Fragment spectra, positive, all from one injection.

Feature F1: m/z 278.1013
233.0797 100 C13H13O4+
232.0957 87 C13H14NO3+
180.0646 65 C9H10NO3+
208.0593 46 C10H10NO4+
278.0988 42 precursor
246.1112 33
250.1059 17 C13H16NO4+
215.0689 7 C13H11O3+
191.0694 6 C11H11O3+
205.0849 6 C12H13O3+
Result: Composition C14H16NO5+; not identified further. Confidence 0.99. tR 6.0 min.

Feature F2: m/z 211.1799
113.1068 100 C6H13N2+
211.1797 99 precursor
99.0799 9 C6H11O+
193.1214 7
71.0850 6 C5H11+
96.0802 5 C6H10N+
183.0800 4
183.0646 3
147.1162 3
151.0749 3
Result: Likely formula C12H22N2O ([M+H]+, ion C12H23N2O+). Confidence 0.91. tR 6.1 min.
Chance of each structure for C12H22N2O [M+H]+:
- 34% N-(5-cyanopentyl)hexanamide, CCCCCC(=O)NCCCCCC#N
- 4% CC(C)(C)CC(=O)N1CCC2CNCC21
- 4% N-(cyclohexylideneamino)hexanamide, CCCCCC(=O)NN=C1CCCCC1
- 58% something else

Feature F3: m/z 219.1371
219.1364 100 precursor
159.1162 31 C12H15+
201.1266 12 C14H17O+
157.1006 12 C12H13+
183.1160 9 C14H15+
173.1318 7 C13H17+
161.0955 5 C11H13O+
177.0905 5 C11H13O2+
159.0800 3 C11H11O+
105.0694 3 C8H9+
Result: Composition C14H19O2+; not identified further. Confidence 1.00. tR 6.1 min.

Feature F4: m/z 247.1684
247.1678 100 precursor
187.1474 16 C14H19+
205.1581 9 C14H21O+
229.1578 8 C16H21O+
229.1213 5
229.0854 4
201.1630 4 C15H21+
173.1315 4 C13H17+
205.0846 4
189.1270 3 C13H17O+
Result: Composition C16H23O2+; not identified further. Confidence 1.00. tR 6.1 min.

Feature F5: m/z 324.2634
226.1906 100 C12H24N3O+
114.0908 96 C6H12NO+
209.1640 57 C12H21N2O+
324.2628 38 precursor
113.1068 14 C6H13N2+
208.1801 14 C12H22N3+
306.2527 4
211.1801 3
193.1698 2
Result: Likely formula C18H33N3O2 ([M+H]+, ion C18H34N3O2+). Confidence 0.76. tR 6.2 min.
Chance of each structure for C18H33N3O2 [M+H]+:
- 10% CCCCCC(=O)NCCCCCC(=O)NCCCCCC#N (in silico)
- 90% something else

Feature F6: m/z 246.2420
246.2431 100 precursor
130.1222 3 C7H16NO+
228.2316 2 C14H30NO+
182.0994 1
106.0860 1 C4H12NO2+
204.1380 1
228.1056 1
Result: Composition C14H32NO2+; not identified further. Confidence 1.00. tR 6.2 min.
Chance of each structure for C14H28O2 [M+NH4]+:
- 21% Myristic acid, CCCCCCCCCCCCCC(=O)O
- 79% something else

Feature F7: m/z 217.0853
217.0853 100 precursor
199.0748 35 C13H11O2+
171.0800 21 C12H11O+
175.0749 15 C11H11O2+
147.0800 15 C10H11O+
157.0643 12 C11H9O+
145.0645 5 C10H9O+
149.0593 4 C9H9O2+
173.0593 2 C11H9O2+
143.0851 1
Result: Likely formula C13H12O3 ([M+H]+, ion C13H13O3+). Confidence 0.86. tR 6.2 min.

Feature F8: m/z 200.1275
98.0231 100 C4H4NO2+
182.1170 69 C10H16NO2+
200.1273 37 precursor
85.1007 22 C6H13+
116.0337 16 C4H6NO3+
99.0071 7 C4H3O3+
102.1272 5 C6H16N+
Result: Likely formula C10H17NO3 ([M+H]+, ion C10H18NO3+). Class: Fatty Acyls. Confidence 0.98. tR 6.4 min.
Chance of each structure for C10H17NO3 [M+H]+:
- 13% 4-(hexylamino)-4-oxobut-2-enoic acid, CCCCCCNC(=O)C=CC(=O)O
- 3% 4-(2-ethylbutylamino)-4-oxobut-2-enoic acid, CCC(CC)CNC(=O)C=CC(=O)O
- 84% something else

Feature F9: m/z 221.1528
221.1525 100 precursor
203.1422 23 C14H19O+
159.1163 11 C12H15+
161.1318 10 C12H17+
175.1111 7 C12H15O+
161.0956 5 C11H13O+
185.1317 4 C14H17+
175.1475 3 C13H19+
179.1422 3 C12H19O+
119.0850 3 C9H11+
Result: Composition C14H21O2+; not identified further. Confidence 0.99. tR 6.4 min.

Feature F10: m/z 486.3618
103.0748 100 C5H11O2+
59.0495 73 C3H7O+
117.0904 63 C6H13O2+
161.1164 45 C8H17O3+
219.1587 15 C11H23O4+
115.0747 15 C6H11O2+
175.1327 14 C9H19O3+
101.0590 13 C5H9O2+
59.0465 13
87.0437 7 C4H7O2+
Result: Likely formula C23H48O9 ([M+NH4]+, ion C23H52NO9+). Class: Organooxygen compounds. Confidence 0.99. tR 6.5 min.

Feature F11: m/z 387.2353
387.2347 100 precursor
125.0955 15 C8H13O+
189.1113 13 C9H17O4+
97.1007 7 C7H13+
171.1007 3 C9H15O3+
107.0850 3 C8H11+
143.1060 3 C8H15O2+
83.0849 3 C6H11+
201.1082 2
153.0904 2 C9H13O2+
Result: Composition C20H35O7+; not identified further. Confidence 1.00. tR 6.6 min.

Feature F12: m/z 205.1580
205.1574 100 precursor
149.0953 7 C10H13O+
187.1472 6 C14H19+
83.0485 5 C5H7O+
187.1105 4
145.1006 4 C11H13+
163.1108 4 C11H15O+
177.0902 3
159.1155 3 C12H15+
187.0749 3
Result: Composition C14H21O+; not identified further. Confidence 1.00. tR 6.7 min.

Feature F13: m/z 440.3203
115.0747 100 C6H11O2+
117.0904 42 C6H13O2+
59.0495 26 C3H7O+
175.1315 11 C9H19O3+
97.0641 11 C6H9O+
193.0829 10
165.0517 7
173.1169 5 C9H17O3+
233.1738 5 C12H25O4+
59.0464 5
Result: Likely formula C21H42O8 ([M+NH4]+, ion C21H46NO8+). Class: Organooxygen compounds. Confidence 0.94. tR 6.7 min.
Chance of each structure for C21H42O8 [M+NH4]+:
- 11% CC(O)COC(C)COC(C)COC(C)COC(C)COC(C)COCC1CO1 (in silico)
- 4% CC(CO)OCC(C)OCC(C)OCC(C)OCC(C)OCC(C)OCC1CO1 (in silico)
- 85% something else

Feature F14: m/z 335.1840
289.1786 100 C18H25O3+
243.1734 35 C17H23O+
335.1824 17 precursor
271.1682 8 C18H23O2+
225.1629 5 C17H21+
Result: Likely formula C19H26O5 ([M+H]+, ion C19H27O5+). Confidence 0.86. tR 6.7 min.

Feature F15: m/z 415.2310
189.1113 100 C9H17O4+
125.0955 92 C8H13O+
415.2296 47 precursor
97.1005 39 C7H13+
227.1268 27 C12H19O4+
171.1008 25 C9H15O3+
107.0850 13 C8H11+
143.1061 12 C8H15O2+
153.0904 9 C9H13O2+
83.0850 9 C6H11+
Result: Composition C21H35O8+; not identified further. Confidence 0.96. tR 6.8 min.

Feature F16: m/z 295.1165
295.1169 100 precursor
263.0902 51 C14H15O5+
193.0487 39 C10H9O4+
237.0748 13 C12H13O5+
221.0799 11 C12H13O4+
211.0592 10 C10H11O5+
203.0697 7 C12H11O3+
245.0799 6 C14H13O4+
277.1061 6 C15H17O5+
69.0331 4 C4H5O+
Result: Likely formula C15H18O6 ([M+H]+, ion C15H19O6+). Confidence 0.86. tR 6.8 min.
Chance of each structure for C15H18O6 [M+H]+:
- 18% Erinaceolactone G, COC(=O)CC(C)Cc1c(OC)cc2c(c1O)COC2=O
- 3% COc1cc(O)c2c(c1)C1OC(C)(OC)CC1(O)CC2=O
- 79% something else

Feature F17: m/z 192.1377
192.1375 100 precursor
119.0486 26 C8H7O+
100.0752 1 C5H10NO+
Result: Composition C12H18NO+; not identified further. Class: Benzene and substituted derivatives. Confidence 1.00. tR 6.9 min.

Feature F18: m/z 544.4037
103.0748 100 C5H11O2+
117.0904 53 C6H13O2+
59.0497 49 C3H7O+
161.1167 34 C8H17O3+
59.0467 13
115.0746 12 C6H11O2+
175.1312 11 C9H19O3+
219.1577 10 C11H23O4+
101.0595 9 C5H9O2+
101.0954 5 C6H13O+
Result: Likely formula C26H54O10 ([M+NH4]+, ion C26H58NO10+). Class: Organooxygen compounds. Confidence 0.99. tR 7.2 min.

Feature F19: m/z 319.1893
319.1880 100 precursor
273.1837 59 C18H25O2+
255.1732 45 C18H23O+
291.1942 23 C18H27O3+
245.1888 15 C17H25O+
301.1785 15 C19H25O3+
227.1785 12 C17H23+
211.1472 10 C16H19+
237.1627 8 C18H21+
283.1679 5 C19H23O2+
Result: Composition C19H27O4+; not identified further. Confidence 1.00. tR 7.4 min.

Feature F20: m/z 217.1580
217.1577 100 precursor
161.0954 8 C11H13O+
199.1473 7 C15H19+
135.0799 6 C9H11O+
159.1162 6 C12H15+
173.1317 5 C13H17+
149.0955 5 C10H13O+
189.1629 4 C14H21+
119.0851 3 C9H11+
147.0799 3 C10H11O+
Result: Composition C15H21O+; not identified further. Confidence 1.00. tR 7.6 min.

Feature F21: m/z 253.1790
253.1779 100 precursor
235.1681 76 C15H23O2+
217.1574 69 C15H21O+
225.0902 42
193.1584 38 C13H21O+
235.1106 32
211.1113 32
207.1738 31 C14H23O+
225.1275 28
175.1465 27 C13H19+
Result: Composition C15H25O3+; not identified further. Confidence 1.00. tR 7.7 min.

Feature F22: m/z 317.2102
317.2103 100 precursor
271.2048 19 C19H27O+
299.2009 6
253.1941 4 C19H25+
215.1425 4 C15H19O+
165.0905 3 C10H13O2+
257.1525 3 C17H21O2+
159.0642 2
149.0963 2 C10H13O+
261.1474 2 C16H21O3+
Result: Composition C20H29O3+; not identified further. Class: Prenol lipids. Confidence 1.00. tR 8.0 min.

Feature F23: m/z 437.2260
437.2238 100 precursor
337.1375 49 C12H27NaO7P+
237.0491 11 C6H15NaO6P+
146.9812 9 C2H5NaO4P+
219.0384 9 C6H13NaO5P+
157.0830 8 C6H14NaO3+
221.0546 6 C6H15NaO5P+
321.1410 5
279.1915 2
265.1382 2
Result: Likely formula C18H39O8P ([M+Na]+, ion C18H39NaO8P+). Class: Organic phosphoric acids and derivatives. Confidence 0.95. tR 8.1 min.
Chance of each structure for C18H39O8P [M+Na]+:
- 36% bis(2-butoxyethyl) 2-(4-hydroxybutoxy)ethyl phosphate, CCCCOCCOP(=O)(OCCOCCCC)OCCOCCCCO
- 25% bis(2-butoxyethyl) 2-(3-hydroxybutoxy)ethyl phosphate, CCCCOCCOP(=O)(OCCOCCCC)OCCOCCC(C)O
- 4% bis(2-butoxyethyl) 2-(2-hydroxybutoxy)ethyl phosphate, CCCCOCCOP(=O)(OCCOCCCC)OCCOCC(O)CC (in silico)
- 35% something else

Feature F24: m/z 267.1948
267.1939 100 precursor
249.1839 47 C16H25O2+
151.1112 11 C10H15O+
195.0644 11
137.0957 10 C9H13O+
147.1160 9 C11H15+
111.0798 9 C7H11O+
239.1051 8
231.1728 7 C16H23O+
225.1274 7
Result: Composition C16H27O3+; not identified further. Confidence 1.00. tR 8.1 min.
Chance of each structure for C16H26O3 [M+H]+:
- 10% 5-Pentyl-2-furanheptanoic acid, CCCCCc1ccc(CCCCCCC(=O)O)o1
- 3% 3,4-Dimethyl-5-propyl-2-furanheptanoic acid, CCCc1oc(CCCCCCC(=O)O)c(C)c1C
- 87% something else

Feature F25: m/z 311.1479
209.0799 100 C11H13O4+
191.0695 3
85.0642 2
227.0899 2
Result: Likely formula C16H22O6 ([M+H]+, ion C16H23O6+). Confidence 0.95. tR 8.2 min.

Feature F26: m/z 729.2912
367.1350 100 C16H24NaO8+
281.0987 74 C12H18NaO6+
453.1717 69 C20H30NaO10+
385.1455 51 C16H26NaO9+
471.1824 47 C20H32NaO11+
539.2075 40 C24H36NaO12+
729.2900 30 precursor
299.1092 26 C12H20NaO7+
557.2194 19
625.2434 13 C28H42NaO14+
Result: Likely formula C32H50O17 ([M+Na]+, ion C32H50NaO17+). Class: Carboxylic acids and derivatives. Confidence 0.99. tR 8.2 min.
Chance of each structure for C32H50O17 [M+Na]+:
- 23% CC(O)CC(=O)OC(C)CC(=O)OC(C)CC(=O)OC(C)CC(=O)OC(C)CC(=O)OC(C)CC(=O)OC(C)CC(=O)OC(C)CC(=O)O (in silico)
- 77% something else

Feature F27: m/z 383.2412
109.1006 100 C8H13+
173.1165 44 C9H17O3+
383.2420 33 precursor
155.1060 22 C9H15O2+
67.0537 14 C5H7+
119.0849 8 C9H11+
137.0955 7 C9H13O+
95.0851 5 C7H11+
111.0799 4 C7H11O+
83.0850 3
Result: Best ion formula, uncertain: C21H35O6+. This ion alone may not settle the call. Confidence 0.78. tR 8.2 min.

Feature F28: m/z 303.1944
303.1942 100 precursor
257.1891 43 C18H25O+
285.1841 12 C19H25O2+
239.1787 5 C18H23+
207.1373 5 C13H19O2+
275.1996 2 C18H27O2+
199.1475 2 C15H19+
229.1942 2 C17H25+
258.1923 1
197.1315 1 C15H17+
Result: Level 3: related to the [M+H]+ ion of Terrecyclic Acid, C=C1C(=O)CC2C3CCC(C(=O)O)C12CC3(C)C, with +C4H6 (+54.0470 Da). Formula C19H26O3, [M+H]+. Treat the relationship as a lead only. tR 8.3 min.

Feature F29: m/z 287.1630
159.0798 100 C11H11O+
287.1630 85 precursor
241.1578 17 C17H21O+
171.0798 6 C12H11O+
185.0954 6 C13H13O+
223.1473 3
160.0830 2
Result: Composition C18H23O3+; not identified further. Class: Prenol lipids. Confidence 1.00. tR 8.4 min.

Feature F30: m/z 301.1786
301.1784 100 precursor
255.1733 41 C18H23O+
131.0849 19 C10H11+
109.1006 7 C8H13+
283.1680 3 C19H23O2+
143.0850 2 C11H11+
191.0697 2 C11H11O3+
173.0953 2 C12H13O+
211.1478 2 C16H19+
237.1628 2 C18H21+
Result: Composition C19H25O3+; not identified further. Confidence 1.00. tR 8.4 min.

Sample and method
Source given for the study: environmental samples
Instrument: LTQ Orbitrap Elite
Study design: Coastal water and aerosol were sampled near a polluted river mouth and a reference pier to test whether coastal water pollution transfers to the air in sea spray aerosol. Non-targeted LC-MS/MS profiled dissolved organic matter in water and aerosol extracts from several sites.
Sample: setting: coastal air; method: LC-MS/MS positive mode, LTQ Orbitrap Elite; latitude and longitude as deposited: 32.54 N, 117.12 W; site: Border Field; material: aerosol
Project: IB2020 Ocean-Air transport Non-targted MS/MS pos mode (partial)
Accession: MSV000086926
